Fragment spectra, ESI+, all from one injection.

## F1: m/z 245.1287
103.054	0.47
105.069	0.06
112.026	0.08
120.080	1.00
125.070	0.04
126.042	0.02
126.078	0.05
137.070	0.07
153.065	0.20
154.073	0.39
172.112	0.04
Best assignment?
Composition C14H17N2O2+; not identified further. Estimated probability 1.00. Observed at 444 s.
Peak assignments: 103.054: C8H7+; 105.069: C8H9+; 120.080: C8H10N+; 125.070: C6H9N2O+; 137.070: C7H9N2O+; 153.065: C7H9N2O2+; 172.112: C12H14N+

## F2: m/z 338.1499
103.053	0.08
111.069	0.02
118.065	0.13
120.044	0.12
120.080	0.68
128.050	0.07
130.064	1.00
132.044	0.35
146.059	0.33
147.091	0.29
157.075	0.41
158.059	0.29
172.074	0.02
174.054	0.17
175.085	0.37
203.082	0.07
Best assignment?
Ion C19H20N3O3+, likely [M+H]+ of C19H19N3O3; structure open. Estimated probability 0.94. Observed at 545 s.
Peak assignments: 103.053: C8H7+; 118.065: C8H8N+; 120.044: C7H6NO+; 120.080: C8H10N+; 128.050: C9H6N+; 130.064: C9H8N+; 132.044: C8H6NO+; 146.059: C9H8NO+; 147.091: C9H11N2+; 157.075: C10H9N2+; 158.059: C10H8NO+; 174.054: C10H8NO2+; 175.085: C10H11N2O+; 203.082: C11H11N2O2+

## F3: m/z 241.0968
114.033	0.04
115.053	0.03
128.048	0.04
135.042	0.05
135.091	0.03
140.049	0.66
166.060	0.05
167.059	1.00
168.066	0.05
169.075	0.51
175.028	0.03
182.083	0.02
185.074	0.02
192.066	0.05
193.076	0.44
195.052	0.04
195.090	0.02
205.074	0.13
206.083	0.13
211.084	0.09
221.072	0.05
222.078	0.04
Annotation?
Composition C14H13N2O2+; not identified further. Estimated probability 1.00. Observed at 595 s.
Peak assignments: 128.048: C9H6N+; 140.049: C10H6N+; 167.059: C11H7N2+; 169.075: C11H9N2+; 193.076: C13H9N2+; 205.074: C14H9N2+; 211.084: C13H11N2O+

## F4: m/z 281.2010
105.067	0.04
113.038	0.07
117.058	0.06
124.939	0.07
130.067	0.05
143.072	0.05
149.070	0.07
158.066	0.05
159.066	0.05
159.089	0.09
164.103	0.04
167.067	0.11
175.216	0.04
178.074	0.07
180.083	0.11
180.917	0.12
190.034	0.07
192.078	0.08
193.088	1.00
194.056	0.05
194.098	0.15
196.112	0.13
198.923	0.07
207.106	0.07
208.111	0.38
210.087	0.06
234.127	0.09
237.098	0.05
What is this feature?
Ion C19H25N2+, likely [M+H]+ of C19H24N2; structure open. Estimated probability 0.95. Observed at 642 s.
Possible structures for C19H24N2 [M+H]+ (probability): imipramine, CN(C)CCCN1c2ccccc2CCc2ccccc21 26%; CNCC(C)CN1c2ccccc2CCc2ccccc21 5%; other 69%
Peak assignments: 113.038: C9H5+; 196.112: C14H14N+; 208.111: C15H14N+

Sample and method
Organism listed for the study: Environmental
Mass spectrometer: Agilent 6545 LC/Q-TOF
Medium: GAM medium
Treatment: Ursodiol
Title: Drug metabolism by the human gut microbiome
Tags: Human microbiome, drug metabolism
MassIVE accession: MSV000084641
